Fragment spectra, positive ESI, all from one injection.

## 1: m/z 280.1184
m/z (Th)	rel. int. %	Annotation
138.1279	3
160.0756	4
174.0911	4
188.0710	2
189.0785	8
192.0656	2
194.1541	2
202.0862	6	C12H12NO2+ (C2H6O3 lost)
220.0963	3
230.0812	2
234.1108	2
248.0919	100	C13H14NO4+ (CH4O lost)
262.1048	9
262.1810	2
280.1181	60	precursor
Best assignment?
The ion is C14H18NO5+. Confidence 1.00. tR 3.1 min.

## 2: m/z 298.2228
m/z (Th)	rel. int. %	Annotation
85.0285	7	C4H5O2+
87.0442	10	C4H7O2+
89.0598	100	C4H9O2+
97.0285	4	C5H5O2+
99.0440	3
103.0755	8	C5H11O2+
111.0440	3
127.0389	4
129.0547	9	C6H9O3+
130.1593	3
131.0702	3
133.0860	39	C6H13O3+
135.1016	14	C6H15O3+
147.1016	15	C7H15O3+
149.1176	3
151.0966	19	C6H15O4+
177.1122	17
195.1228	4	C8H19O5+
224.1282	14
234.1123	3
235.1545	3
252.1227	3
252.1597	6
253.1648	69	C11H25O6+ (C2H7N lost)
280.0825	4
280.1192	8
280.1553	4
280.1909	3
Identity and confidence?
Likely formula C13H28O6 ([M+NH4]+, ion C13H32NO6+). Class: Organooxygen compounds. Confidence 0.91. tR 3.1 min.

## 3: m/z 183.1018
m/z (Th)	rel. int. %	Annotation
79.0545	5	C6H7+
81.0701	17	C6H9+
83.0493	5	C5H7O+
93.0700	31	C7H9+ (C3H6O3 lost)
95.0492	8	C6H7O+ (C4H8O2 lost)
95.0856	38	C7H11+ (C3H4O3 lost)
97.0649	35	C6H9O+ (C4H6O2 lost)
99.0441	100	C5H7O2+ (C5H8O lost)
101.0599	5	C5H9O2+ (C5H6O lost)
105.0700	6	C8H9+ (C2H6O3 lost)
109.0649	8	C7H9O+ (C3H6O2 lost)
109.1013	23	C8H13+ (C2H2O3 lost)
113.0599	4	C6H9O2+ (C4H6O lost)
113.9637	17
119.0856	25	C9H11+ (CH2O2 + H2O lost)
121.1012	7	C9H13+ (CH2O3 lost)
123.0805	65	C8H11O+ (C2H4O2 lost)
124.0757	5
125.0598	100	C7H9O2+ (C3H6O lost)
127.0754	19	C7H11O2+ (C3H4O lost)
131.9743	6
137.0961	66	C9H13O+ (CH2O2 lost)
138.0912	5
141.0910	15	C8H13O2+ (C2H2O lost)
147.0805	29	C10H11O+ (2 H2O lost)
155.1067	39	C9H15O2+ (CO lost)
165.0910	84	C10H13O2+ (H2O lost)
183.1011	60	precursor
Identity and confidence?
The ion is C10H15O3+. Possibly formed in the source. Confidence 1.00. tR 3.1 min.

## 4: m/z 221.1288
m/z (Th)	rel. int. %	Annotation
101.0599	6	C5H9O2+
108.0807	2
115.0754	2
160.0993	4
175.1231	9	C11H15N2+ (CH2O2 lost)
188.0944	5
203.1180	100	C12H15N2O+ (H2O lost)
221.1286	80	precursor
Which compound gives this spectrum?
Likely formula C12H16N2O2 ([M+H]+, ion C12H17N2O2+). Confidence 0.80. tR 3.1 min.

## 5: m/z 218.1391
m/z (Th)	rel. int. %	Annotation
95.0856	3
99.0441	29	C5H7O2+
101.0599	2
119.0857	2
123.0805	7	C8H11O+ (C2H9NO3 lost)
125.0597	5	C7H9O2+ (C3H11NO2 lost)
127.0754	7	C7H11O2+ (C3H9NO2 lost)
137.0962	6	C9H13O+ (CH7NO3 lost)
141.0910	5	C8H13O2+ (C2H7NO2 lost)
147.0806	3
155.1068	13	C9H15O2+ (CH5NO2 lost)
165.0912	25	C10H13O2+ (2 H2O + NH3 lost)
183.1017	100	C10H15O3+ (H2O + NH3 lost)
Identity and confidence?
Likely formula C10H16O4 ([M+NH4]+, ion C10H20NO4+). Confidence 0.99. tR 3.1 min.
Candidates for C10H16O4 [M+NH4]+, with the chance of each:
  6,9-dioxo-decanoic acid, CC(=O)CCC(=O)CCCCC(=O)O, p=44%
  not listed, p=56%

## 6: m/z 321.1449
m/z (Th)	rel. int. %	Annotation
99.0441	1	C5H7O2+
124.0757	1	C7H10NO+
130.1590	4
131.0706	2	C6H11O3+
151.0549	2	C12H7+
152.1436	3	C10H18N+
157.1013	2	C12H13+
171.1170	1	C13H15+
187.1120	1	C13H15O+
243.1146	1
245.1288	2	C14H17N2O2+ (C2H4O3 lost)
257.1266	2
259.1451	7	C15H19N2O2+ (CH2O3 lost)
261.1239	2	C14H17N2O3+ (C2H4O2 lost)
262.2161	3
271.1078	2	C15H15N2O3+ (CH6O2 lost)
275.1384	4	C15H19N2O3+ (CH2O2 lost)
277.1553	4	C15H21N2O3+ (CO2 lost)
279.1341	1	C14H19N2O4+ (C2H2O lost)
285.1227	3	C16H17N2O3+ (2 H2O lost)
286.1058	1
289.0823	2
289.1190	7	C15H17N2O4+ (CH4O lost)
303.0966	4
303.1348	26	C16H19N2O4+ (H2O lost)
303.1722	2
304.1204	2
321.1455	100	precursor
Best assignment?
The ion is C16H21N2O5+. Confidence 0.91. tR 3.2 min.

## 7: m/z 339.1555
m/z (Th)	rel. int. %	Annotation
136.0760	2	C8H10NO+
145.1013	3	C11H13+
159.0803	2	C11H11O+
161.0962	2	C11H13O+
173.0960	3	C12H13O+
187.1115	3	C13H15O+
189.0910	2	C12H13O2+
201.0908	3	C13H13O2+
215.1048	3
229.0844	3
247.0933	3	C9H15N2O6+ (C7H8 lost)
257.1179	3
261.1218	3
275.0956	3
275.1378	4
276.1239	2	C15H18NO4+ (CH5NO2 lost)
279.1331	3	C14H19N2O4+ (C2H4O2 lost)
289.1187	4	C15H17N2O4+ (CH6O2 lost)
293.1122	3
293.1504	5	C15H21N2O4+ (CH2O2 lost)
303.1339	24	C16H19N2O4+ (2 H2O lost)
304.1195	3
307.1281	6	C15H19N2O5+ (CH4O lost)
321.1055	8
321.1445	48	C16H21N2O5+ (H2O lost)
321.1813	3
322.1311	6
339.1556	100	precursor
What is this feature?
The ion is C16H23N2O6+. Confidence 0.94. tR 3.2 min.
Candidates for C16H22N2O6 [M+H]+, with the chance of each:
  Pyriferine b, C=C1CCC(OC)C(=O)C1=C(O)C1(C)NC(=O)CCC(N)C(=O)O1, p=13%
  not listed, p=87%

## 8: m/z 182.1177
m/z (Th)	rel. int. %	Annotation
149.0837	3
164.1071	100	C10H14NO+ (H2O lost)
182.1176	41	precursor
What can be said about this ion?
Likely formula C10H15NO2 ([M+H]+, ion C10H16NO2+). Confidence 0.98. tR 3.2 min.

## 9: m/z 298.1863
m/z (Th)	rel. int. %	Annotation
75.0443	21	C3H7O2+
85.0285	3
87.0442	8	C4H7O2+
89.0598	20	C4H9O2+
111.0440	2
117.0910	9	C6H13O2+
129.0548	3
131.1067	2
135.1016	100	C6H15O3+
149.1173	12	C7H17O3+
150.1207	4
280.1190	3
Annotation?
Likely formula C12H24O7 ([M+NH4]+, ion C12H28NO7+). Confidence 0.99. tR 3.2 min.

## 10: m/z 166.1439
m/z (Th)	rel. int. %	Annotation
99.0805	5	C6H11O+ (CH9NO2 lost)
110.0604	3
117.0910	83	C6H13O2+ (CH7NO lost)
131.1067	77	C7H15O2+ (H2O + NH3 lost)
138.0549	37
149.1173	100	C7H17O3+ (NH3 lost)
Annotation?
Likely formula C7H16O3 ([M+NH4]+, ion C7H20NO3+). Confidence 0.95. tR 3.2 min.

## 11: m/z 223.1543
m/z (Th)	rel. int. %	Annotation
87.0442	4	C4H7O2+
89.0599	100	C4H9O2+
103.0754	14	C5H11O2+
107.0704	9	C4H11O3+
117.0910	5	C6H13O2+
147.1017	10	C7H15O3+ (C3H8O2 lost)
149.0234	12
165.1129	5	C7H17O4+ (C3H6O lost)
177.0547	3
177.1104	3
205.1035	7
205.1341	15
Best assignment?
Likely formula C10H22O5 ([M+H]+, ion C10H23O5+). Confidence 0.99. tR 3.2 min.
Candidates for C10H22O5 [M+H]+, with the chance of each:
  CC(O)COC(C)COCCOCCO (in silico), p=16%
  2-[2-[2-(2-hydroxyethoxy)ethoxy]propoxy]propan-1-ol, CC(CO)OCC(C)OCCOCCO, p=8%
  CC(CO)OC(C)COCCOCCO (in silico), p=3%
  not listed, p=73%

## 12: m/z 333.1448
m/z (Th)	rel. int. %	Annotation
214.1098	3
218.1177	5	C13H16NO2+
241.0976	18	C14H13N2O2+ (C3H8O3 lost)
242.1048	5
255.1137	4	C15H15N2O2+ (C2H6O3 lost)
283.1067	6
287.1396	4
301.1164	4
315.1339	100	C17H19N2O4+ (H2O lost)
333.1459	86	precursor
What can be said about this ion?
The ion is C17H21N2O5+. Confidence 1.00. tR 3.2 min.

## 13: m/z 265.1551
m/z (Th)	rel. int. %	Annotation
105.0697	2
109.0650	2
124.0760	4	C7H10NO+
131.0856	2
145.1010	2
151.0755	2
159.0806	2
162.0914	2
173.0963	2
176.1071	2
201.1389	2
203.1546	3	C13H19N2+ (CH2O3 lost)
204.1020	2
205.1006	2
219.1379	2
219.1510	2
220.0965	2	C12H14NO3+ (C2H7N lost)
220.1337	2
221.0922	2
223.0726	2
229.1347	10
232.1217	2
233.0933	3
233.1289	3	C13H17N2O2+ (CH4O lost)
247.1087	10
247.1439	55	C14H19N2O2+ (H2O lost)
248.1283	2
265.1552	100	precursor
Best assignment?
The ion is C14H21N2O3+. Confidence 1.00. tR 3.3 min.

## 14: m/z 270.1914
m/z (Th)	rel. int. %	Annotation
89.0599	68	C4H9O2+
91.0544	9	C7H7+
92.0577	7
103.0755	100	C5H11O2+ (piece *CCOCCOC)
133.0861	44	C6H13O3+
142.0865	4
147.1017	28	C7H15O3+ (piece *CCOCCOCCOC)
163.0753	4
165.1122	3
177.1125	9	C8H17O4+ (C3H11NO2 lost)
189.0915	4
192.1021	4
196.0969	4
196.1341	6
210.1129	5
210.1486	10
224.1651	8
234.1141	4
235.0971	4
238.0705	4
238.1082	4
252.0853	6
252.1214	10
252.1569	7
252.1966	3
253.1076	4
253.1219	4
253.1647	69	C11H25O6+ (NH3 lost)
Identity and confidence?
Best structure, with high confidence: 2,5,8,11,14-Pentaoxahexadecan-16-ol, COCCOCCOCCOCCOCCO (C11H24O6, [M+NH4]+). Confidence 0.91. tR 3.3 min.
Candidates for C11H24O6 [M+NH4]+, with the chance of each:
  2,5,8,11,14-Pentaoxahexadecan-16-ol, COCCOCCOCCOCCOCCO, p=91%
  not listed, p=9%

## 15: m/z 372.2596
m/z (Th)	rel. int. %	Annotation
87.0443	4
89.0598	100	C4H9O2+
133.0860	98	C6H13O3+
177.1124	31	C8H17O4+
195.1228	5	C8H19O5+
203.1063	3
221.1384	5
231.1023	3
239.1497	7	C10H23O6+
245.0813	3
245.1164	3
259.0973	3
273.1126	6
277.1078	3
283.1753	6	C12H27O7+ (C4H11NO lost)
291.0865	4
291.1232	5
301.1071	4
309.0978	4
319.0818	3
319.1182	9
327.2015	85	C14H31O8+ (C2H7N lost)
337.0917	9
337.1295	13
354.1158	4
355.0987	5
355.1406	7
372.2617	5	precursor
Best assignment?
Likely formula C16H34O8 ([M+NH4]+, ion C16H38NO8+). Confidence 0.95. tR 3.3 min.
Candidates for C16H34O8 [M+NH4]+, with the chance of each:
  CCOCCOCCOCCOCCOCCOCCOCCO, p=20%
  not listed, p=80%

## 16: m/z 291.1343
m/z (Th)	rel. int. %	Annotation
121.0650	5	C8H9O+
135.0804	2	C9H11O+
145.1014	2	C11H13+
146.0603	4	C9H8NO+
162.0917	5	C10H12NO+
185.0962	2	C13H13O+
187.0874	5	C11H11N2O+
188.0705	10	C11H10NO2+
202.1231	2	C13H16NO+ (C2H3NO3 lost)
218.1178	2	C13H16NO2+ (C2H3NO2 lost)
228.1033	3
230.1167	3
231.0407	2
231.1118	2
245.0918	3	C13H13N2O3+ (C2H6O lost)
245.1307	5
246.1123	9	C14H16NO3+ (CH3NO lost)
255.0769	3
255.1138	2	C15H15N2O2+ (2 H2O lost)
259.1076	3	C14H15N2O3+ (CH4O lost)
259.1457	2
273.0504	2
273.0868	5
273.1227	11	C15H17N2O3+ (H2O lost)
273.1597	10
274.1074	10	C15H16NO4+ (NH3 lost)
274.1433	5
291.1343	100	precursor
Annotation?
The ion is C15H19N2O4+. Confidence 0.99. tR 3.3 min.

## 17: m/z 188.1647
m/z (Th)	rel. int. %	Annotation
81.0701	2
88.0758	57	C4H10NO+
123.1168	6	C9H15+ (CH7NO2 lost)
132.1019	6	C6H14NO2+ (C4H8 lost)
138.0633	2
142.1227	81	C8H16NO+ (C2H6O lost)
170.0601	7
188.1644	100	precursor
Annotation?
The ion is C10H22NO2+. Confidence 1.00. tR 3.4 min.

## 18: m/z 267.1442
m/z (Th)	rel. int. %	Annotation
87.0442	3
89.0598	21	C4H9O2+
117.0547	100	C5H9O3+
131.0703	2
133.0860	12	C6H13O3+
161.0812	3
What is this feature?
Likely formula C11H22O7 ([M+H]+, ion C11H23O7+). Confidence 1.00. tR 3.4 min.
Candidates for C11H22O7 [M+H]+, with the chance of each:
  COC(=O)COCCOCCOCCOCCO, p=37%
  not listed, p=63%

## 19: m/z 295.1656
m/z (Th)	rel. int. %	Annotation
110.0603	2	C6H8NO+
124.0758	2	C7H10NO+
147.0806	2	C10H11O+
161.0965	2	C11H13O+
175.0751	2	C11H11O2+
189.0899	2
203.1049	2
206.1174	2	C12H16NO2+ (C3H7NO2 lost)
217.1345	6	C13H17N2O+ (C2H6O3 lost)
219.1485	2	C13H19N2O+ (C2H4O3 lost)
221.1304	3
227.1180	2	C14H15N2O+ (CH8O3 lost)
231.0983	2
231.1507	2
232.0963	2	C13H14NO3+ (C2H9NO lost)
234.1345	3
236.1518	8	C13H20N2O2+•
245.1288	6	C14H17N2O2+ (CH6O2 lost)
249.1269	3
249.1596	12	C14H21N2O2+ (CH2O2 lost)
250.1071	2	C13H16NO4+ (C2H7N lost)
259.1440	2	C15H19N2O2+ (2 H2O lost)
263.1405	6
277.1199	8
277.1548	30	C15H21N2O3+ (H2O lost)
278.1041	2
278.1370	2
295.1660	100	precursor
Best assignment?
The ion is C15H23N2O4+. Confidence 0.98. tR 3.4 min.

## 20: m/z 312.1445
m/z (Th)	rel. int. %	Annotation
80.0497	8	C5H6N+
88.0394	9	C3H6NO2+
89.0598	15	C4H9O2+
95.0856	14	C7H11+
117.0547	67	C5H9O3+
119.0856	8	C9H11+
126.0551	9	C6H8NO2+
133.0861	19	C6H13O3+
133.1010	9	C10H13+
152.0706	8	C8H10NO2+
161.0963	23	C11H13O+
175.1117	10	C12H15O+
191.1068	10	C12H15O2+
193.1226	15	C12H17O2+
202.1223	11	C13H16NO+
203.1069	10	C13H15O2+
220.0969	8	C12H14NO3+ (C3H8O3 lost)
220.1332	16	C13H18NO2+ (C2H4O4 lost)
230.1176	9	C14H16NO2+ (CH6O4 lost)
248.1279	24	C14H18NO3+ (CH2O2 + H2O lost)
266.1389	79	C14H20NO4+ (CH2O2 lost)
267.1447	42
276.1239	16	C15H18NO4+ (2 H2O lost)
294.0978	17
294.1346	23	C15H20NO5+ (H2O lost)
294.1717	7
295.1222	13
312.1451	100	precursor
Which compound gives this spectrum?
Likely formula C15H21NO6 ([M+H]+, ion C15H22NO6+). Confidence 0.95. tR 3.4 min.
Candidates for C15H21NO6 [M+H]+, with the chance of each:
  Domoic acid, CC(=CC=CC(C)C(=O)O)C1CNC(C(=O)O)C1CC(=O)O, p=11%
  not listed, p=89%

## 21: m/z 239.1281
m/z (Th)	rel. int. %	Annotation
89.0598	3	C4H9O2+
93.0701	1	C7H9+
95.0856	1	C7H11+
99.0441	1	C5H7O2+
105.0700	1	C8H9+
109.0648	1	C7H9O+
119.0854	1	C9H11+
123.0806	2	C8H11O+
124.0756	2
133.0858	1	C6H13O3+
133.1010	2	C10H13+
135.0804	1	C9H11O+
137.0600	1	C8H9O2+
137.0963	1	C9H13O+
151.0759	2	C9H11O2+ (C4H8O2 lost)
152.0710	3
161.0960	2	C11H13O+ (C2H6O3 lost)
165.0909	5	C10H13O2+ (C3H6O2 lost)
166.0991	3	C10H14O2+•
176.1070	1
179.1067	18	C11H15O2+ (C2H4O2 lost)
193.0842	2
194.1176	2
221.0792	1
221.1161	1
221.1305	1
222.1129	2
239.1273	100	precursor
Annotation?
Likely formula C13H18O4 ([M+H]+, ion C13H19O4+). Confidence 0.92. tR 3.4 min.

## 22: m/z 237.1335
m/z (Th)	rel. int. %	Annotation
87.0442	22	C4H7O2+
89.0598	11	C4H9O2+
99.0441	100	C5H7O2+
103.0391	2
117.0547	6	C5H9O3+
131.0704	6	C6H11O3+
133.0860	4
177.0899	2
205.1072	7	C9H17O5+ (CH4O lost)
219.1498	4
Which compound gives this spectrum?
Likely formula C10H20O6 ([M+H]+, ion C10H21O6+). Confidence 0.98. tR 3.4 min.
Candidates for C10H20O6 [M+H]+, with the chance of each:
  methyl 3-[2-[2-(2-hydroxyethoxy)ethoxy]ethoxy]propanoate, COC(=O)CCOCCOCCOCCO, p=7%
  COCCOC(=O)CCOCCOCCO (in silico), p=4%
  not listed, p=89%

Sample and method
Source given for the study: environmental samples
Acquired on: Q Exactive
Study design: Non-targeted metabolomics of dissolved organic matter extracted from coral reef seawater in Curacao. The runs are environmental samples with blanks and a pooled QC, and no experimental groups are defined.
Preparation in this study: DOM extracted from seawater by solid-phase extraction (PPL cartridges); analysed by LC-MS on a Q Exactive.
Run details: material: coral reef seawater dissolved organic matter; setting: coral reef; extract: solid-phase extraction (PPL); method: Q Exactive LC-MS
Project: DOM - Curacao Coral Reef
Keywords: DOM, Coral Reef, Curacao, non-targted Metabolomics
